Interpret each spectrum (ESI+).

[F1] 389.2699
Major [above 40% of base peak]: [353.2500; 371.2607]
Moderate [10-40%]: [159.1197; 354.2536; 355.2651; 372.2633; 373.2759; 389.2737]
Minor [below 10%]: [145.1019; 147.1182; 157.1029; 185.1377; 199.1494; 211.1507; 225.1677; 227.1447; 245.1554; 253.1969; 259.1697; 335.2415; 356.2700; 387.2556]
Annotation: Composition C24H37O4+; not identified further. Possibly formed in the source. Estimated probability 1.00. Retention 4.5 min.

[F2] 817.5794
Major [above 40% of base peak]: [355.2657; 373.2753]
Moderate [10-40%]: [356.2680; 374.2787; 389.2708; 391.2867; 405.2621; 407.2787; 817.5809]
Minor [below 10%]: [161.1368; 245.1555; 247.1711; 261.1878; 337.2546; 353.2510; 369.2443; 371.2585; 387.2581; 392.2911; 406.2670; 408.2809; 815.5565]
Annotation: Assigned ions: 373.2753 C24H37O3+, 355.2657 C24H35O2+. Composition C48H81O10+; not identified further. Estimated probability 1.00. Retention 4.8 min.
Possible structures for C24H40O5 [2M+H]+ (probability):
  30% Muricholic acid, CC(CCC(=O)O)C1CCC2C3C(O)C(O)C4CC(O)CCC4(C)C3CCC12C
  4% 3beta,5alpha,6beta-Trihydroxycholan-24-oic Acid, CC(CCC(=O)O)C1CCC2C3CC(O)C4(O)CC(O)CCC4(C)C3CCC12C
  3% 1beta,3alpha,7alpha-Trihydroxy-5beta-cholan-24-oic Acid, CC(CCC(=O)O)C1CCC2C3C(O)CC4CC(O)CC(O)C4(C)C3CCC12C
  63% other

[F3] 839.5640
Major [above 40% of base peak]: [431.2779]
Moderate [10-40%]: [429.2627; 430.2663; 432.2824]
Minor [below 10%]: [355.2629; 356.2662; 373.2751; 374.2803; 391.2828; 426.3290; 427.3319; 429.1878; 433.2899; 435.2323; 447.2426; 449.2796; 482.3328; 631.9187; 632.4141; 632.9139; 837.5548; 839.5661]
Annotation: Composition C48H80NaO10+; not identified further. Estimated probability 1.00. Retention 5.4 min.

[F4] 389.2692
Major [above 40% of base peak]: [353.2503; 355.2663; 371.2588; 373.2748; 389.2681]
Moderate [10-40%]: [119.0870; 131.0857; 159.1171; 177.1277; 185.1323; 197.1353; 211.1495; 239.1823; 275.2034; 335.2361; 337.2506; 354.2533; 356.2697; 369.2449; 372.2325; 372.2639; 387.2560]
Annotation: Main product ions: 371.2588 C24H35O3+, 353.2503 C24H33O2+, 275.2034 C18H27O2+, 197.1353 C15H17+, 159.1171 C12H15+, 119.0870 C9H11+. Composition C24H37O4+; not identified further. Estimated probability 1.00. Retention 5.5 min.

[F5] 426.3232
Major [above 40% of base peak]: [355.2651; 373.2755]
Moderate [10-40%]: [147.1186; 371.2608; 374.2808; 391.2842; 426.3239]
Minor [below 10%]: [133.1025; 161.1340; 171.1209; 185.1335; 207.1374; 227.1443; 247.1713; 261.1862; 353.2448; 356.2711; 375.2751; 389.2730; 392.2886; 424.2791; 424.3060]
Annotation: cholic acid, CC(CCC(=O)O)C1CCC2C3C(O)CC4CC(O)CCC4(C)C3CC(O)C12C or a close isomer (C24H40O5, [M+NH4]+). Likely class: Steroids and steroid derivatives. Estimated probability 0.91. Retention 5.6 min.
Possible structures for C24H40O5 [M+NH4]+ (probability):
  36% cholic acid, CC(CCC(=O)O)C1CCC2C3C(O)CC4CC(O)CCC4(C)C3CC(O)C12C
  16% Muricholic acid, CC(CCC(=O)O)C1CCC2C3C(O)C(O)C4CC(O)CCC4(C)C3CCC12C
  5% 1,3,12-Trihydroxycholan-24-oic acid, CC(CCC(=O)O)C1CCC2C3CCC4CC(O)CC(O)C4(C)C3CC(O)C12C
  4% avicholic acid, CC(CCC(=O)O)C1C(O)CC2C3C(O)CC4CC(O)CCC4(C)C3CCC21C
  4% 6a,12a-Dihydroxylithocholic acid, CC(CCC(=O)O)C1CCC2C3CC(O)C4CC(O)CCC4(C)C3CC(O)C12C
  35% other

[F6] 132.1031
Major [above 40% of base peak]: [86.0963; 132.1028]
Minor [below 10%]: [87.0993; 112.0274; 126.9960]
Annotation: C6H14NO2+; most likely C6H13NO2 as [M+H]+. No structure assigned. Estimated probability 0.99. Retention 6.1 min.
Possible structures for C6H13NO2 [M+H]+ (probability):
  45% Leucine, CC(C)CC(N)C(=O)O
  9% Isoleucine, CCC(C)C(N)C(=O)O
  46% other

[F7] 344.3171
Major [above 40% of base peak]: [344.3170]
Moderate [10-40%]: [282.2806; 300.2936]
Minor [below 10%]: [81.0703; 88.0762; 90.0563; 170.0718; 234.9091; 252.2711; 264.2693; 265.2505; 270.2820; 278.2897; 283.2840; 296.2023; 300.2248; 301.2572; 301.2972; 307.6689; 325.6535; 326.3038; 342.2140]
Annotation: Composition C20H42NO3+; not identified further. Estimated probability 1.00. Retention 7.4 min.
Possible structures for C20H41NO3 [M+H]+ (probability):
  10% 4-(hydroxymethyl)-2-methyl-6-tetradecyl-1,3-oxazinan-5-ol, CCCCCCCCCCCCCCC1OC(C)NC(CO)C1O
  90% other

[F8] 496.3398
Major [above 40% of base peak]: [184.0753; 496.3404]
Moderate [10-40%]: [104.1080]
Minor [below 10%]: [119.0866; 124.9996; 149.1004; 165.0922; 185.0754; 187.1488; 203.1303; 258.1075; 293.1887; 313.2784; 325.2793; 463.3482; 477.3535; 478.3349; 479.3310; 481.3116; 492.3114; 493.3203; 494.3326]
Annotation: Composition C24H51NO7P+; not identified further. Estimated probability 1.00. Retention 7.6 min.

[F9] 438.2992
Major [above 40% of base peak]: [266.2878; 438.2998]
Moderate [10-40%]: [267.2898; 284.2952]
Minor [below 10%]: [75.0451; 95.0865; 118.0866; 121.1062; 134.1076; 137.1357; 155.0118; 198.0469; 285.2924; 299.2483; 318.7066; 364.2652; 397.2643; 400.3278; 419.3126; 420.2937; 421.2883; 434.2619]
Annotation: Peaks explained: 420.2937 C21H43NO5P+, 364.2652 C18H39NO4P+, 284.2952 C18H38NO+, 266.2878 C18H36N+, 155.0118 C3H8O5P+. C21H45NO6P+; most likely C21H44NO6P as [M+H]+. No structure assigned. Estimated probability 0.94. Retention 7.7 min.

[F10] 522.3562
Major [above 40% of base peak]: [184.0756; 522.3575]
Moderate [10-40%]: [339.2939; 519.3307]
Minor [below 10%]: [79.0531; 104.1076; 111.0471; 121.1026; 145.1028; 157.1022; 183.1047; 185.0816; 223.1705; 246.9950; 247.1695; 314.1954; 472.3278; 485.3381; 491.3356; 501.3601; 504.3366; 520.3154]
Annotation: Composition C26H53NO7P+; not identified further. Estimated probability 1.00. Retention 7.8 min.

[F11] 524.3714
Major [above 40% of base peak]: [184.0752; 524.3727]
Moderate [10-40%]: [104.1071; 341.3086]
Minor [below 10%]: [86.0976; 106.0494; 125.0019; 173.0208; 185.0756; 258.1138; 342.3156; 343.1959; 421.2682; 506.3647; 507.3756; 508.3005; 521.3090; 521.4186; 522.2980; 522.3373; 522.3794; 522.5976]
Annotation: Composition C26H55NO7P+; not identified further. Estimated probability 1.00. Retention 8.5 min.

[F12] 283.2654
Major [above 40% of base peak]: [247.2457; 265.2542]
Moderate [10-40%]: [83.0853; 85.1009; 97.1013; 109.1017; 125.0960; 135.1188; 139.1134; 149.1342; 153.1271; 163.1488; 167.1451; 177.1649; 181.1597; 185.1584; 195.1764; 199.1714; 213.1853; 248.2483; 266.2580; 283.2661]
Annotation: C18H35O2+; most likely C18H34O2 as [M+H]+. No structure assigned. Estimated probability 0.96. Retention 8.5 min.

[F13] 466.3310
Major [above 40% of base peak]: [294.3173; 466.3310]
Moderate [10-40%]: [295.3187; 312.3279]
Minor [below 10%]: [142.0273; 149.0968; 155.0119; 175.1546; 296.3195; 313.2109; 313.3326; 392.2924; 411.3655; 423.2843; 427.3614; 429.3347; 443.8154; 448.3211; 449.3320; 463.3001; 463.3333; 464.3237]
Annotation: C23H49NO6P+; most likely C23H48NO6P as [M+H]+. No structure assigned. Estimated probability 0.93. Retention 8.6 min.
Possible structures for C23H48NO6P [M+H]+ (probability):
  9% CCCCCCCCC=CCCCCCCCCNCCOP(=O)(O)OCC(O)CO (in silico)
  91% other

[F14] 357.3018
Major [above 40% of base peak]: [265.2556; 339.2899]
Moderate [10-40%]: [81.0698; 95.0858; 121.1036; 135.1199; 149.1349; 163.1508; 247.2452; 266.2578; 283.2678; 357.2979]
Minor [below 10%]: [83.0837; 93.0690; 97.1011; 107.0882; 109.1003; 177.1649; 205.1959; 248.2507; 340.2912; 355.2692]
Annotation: C21H41O4+; most likely C21H40O4 as [M+H]+. No structure assigned. Estimated probability 0.94. Retention 9.7 min.

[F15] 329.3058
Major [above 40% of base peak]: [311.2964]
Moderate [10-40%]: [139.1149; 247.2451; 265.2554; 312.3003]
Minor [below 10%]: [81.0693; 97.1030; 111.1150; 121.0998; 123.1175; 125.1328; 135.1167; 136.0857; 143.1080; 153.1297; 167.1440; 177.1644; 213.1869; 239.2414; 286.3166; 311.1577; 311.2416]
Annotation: C20H41O3+; most likely C20H40O3 as [M+H]+. No structure assigned. Estimated probability 0.94. Retention 10.4 min.
Possible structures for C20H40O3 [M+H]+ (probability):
  9% ethyl 12-hydroxyoctadecanoate, CCCCCCC(O)CCCCCCCCCCC(=O)OCC
  7% ethyl 10-hydroxyoctadecanoate, CCCCCCCCC(O)CCCCCCCCC(=O)OCC
  6% ethyl 9-hydroxyoctadecanoate, CCCCCCCCCC(O)CCCCCCCC(=O)OCC
  78% other

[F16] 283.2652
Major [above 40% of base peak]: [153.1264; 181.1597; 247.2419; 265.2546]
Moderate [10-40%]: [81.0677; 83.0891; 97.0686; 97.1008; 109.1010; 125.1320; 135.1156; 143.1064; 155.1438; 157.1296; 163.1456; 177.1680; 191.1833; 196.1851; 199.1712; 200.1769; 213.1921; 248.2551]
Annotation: Composition C18H35O2+; not identified further. Estimated probability 0.98. Retention 10.5 min.

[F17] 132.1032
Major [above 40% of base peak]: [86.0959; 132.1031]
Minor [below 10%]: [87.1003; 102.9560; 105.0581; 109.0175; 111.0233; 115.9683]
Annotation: C6H14NO2+; most likely C6H13NO2 as [M+H]+. No structure assigned. Estimated probability 0.96. Retention 11.7 min.
Possible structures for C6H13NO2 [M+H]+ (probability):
  27% Leucine, CC(C)CC(N)C(=O)O
  9% Isoleucine, CCC(C)C(N)C(=O)O
  64% other

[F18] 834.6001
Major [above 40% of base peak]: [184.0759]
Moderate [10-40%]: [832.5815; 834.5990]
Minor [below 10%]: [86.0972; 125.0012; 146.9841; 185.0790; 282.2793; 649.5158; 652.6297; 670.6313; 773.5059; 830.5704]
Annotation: Lipid PC 40:6 (C48H84NO8P, [M+H]+); chains and positions are not fixed. Estimated probability 0.96. Retention 11.9 min.

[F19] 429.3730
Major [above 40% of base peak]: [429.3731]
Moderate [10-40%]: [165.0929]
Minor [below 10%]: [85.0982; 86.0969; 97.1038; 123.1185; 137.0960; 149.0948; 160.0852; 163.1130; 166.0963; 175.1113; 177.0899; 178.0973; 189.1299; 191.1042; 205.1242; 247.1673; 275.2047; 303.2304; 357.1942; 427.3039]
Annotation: Composition C29H49O2+; not identified further. Estimated probability 0.94. Retention 12.9 min.

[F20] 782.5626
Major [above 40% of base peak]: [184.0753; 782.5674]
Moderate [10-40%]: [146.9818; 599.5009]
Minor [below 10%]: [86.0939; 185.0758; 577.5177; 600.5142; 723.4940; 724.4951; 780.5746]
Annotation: Composition C42H82NNaO8P+; not identified further. Likely class: Glycerophospholipids. Estimated probability 0.97. Retention 13.3 min.

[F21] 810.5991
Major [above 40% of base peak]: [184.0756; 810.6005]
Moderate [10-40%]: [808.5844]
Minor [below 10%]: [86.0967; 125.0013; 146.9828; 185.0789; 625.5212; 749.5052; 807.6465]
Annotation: C46H85NO8P+; most likely C46H84NO8P as [M+H]+. No structure assigned. Estimated probability 0.94. Retention 13.5 min.

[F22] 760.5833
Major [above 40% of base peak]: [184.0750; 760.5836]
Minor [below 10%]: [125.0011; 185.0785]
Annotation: C42H83NO8P+; most likely C42H82NO8P as [M+H]+. No structure assigned. Estimated probability 0.96. Retention 13.6 min.

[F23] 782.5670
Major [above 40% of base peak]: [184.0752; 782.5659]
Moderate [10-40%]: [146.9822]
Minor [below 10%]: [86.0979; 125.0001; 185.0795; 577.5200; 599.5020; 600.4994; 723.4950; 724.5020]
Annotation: Composition C42H82NNaO8P+; not identified further. Estimated probability 0.97. Retention 13.6 min.

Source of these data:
Species: Mus musculus
MS platform: maXis
Sample metadata: health: NASH, HCC, CD8KO; strain: C57Bl/6; genotype: Cd8a knockout; material: feces; extract: ethanol-water (9:1); method: reverse phase C18, ESI positive, maXis Impact HD; time: 11 months; antibiotics: none; treatment: high-fat diet
Dataset: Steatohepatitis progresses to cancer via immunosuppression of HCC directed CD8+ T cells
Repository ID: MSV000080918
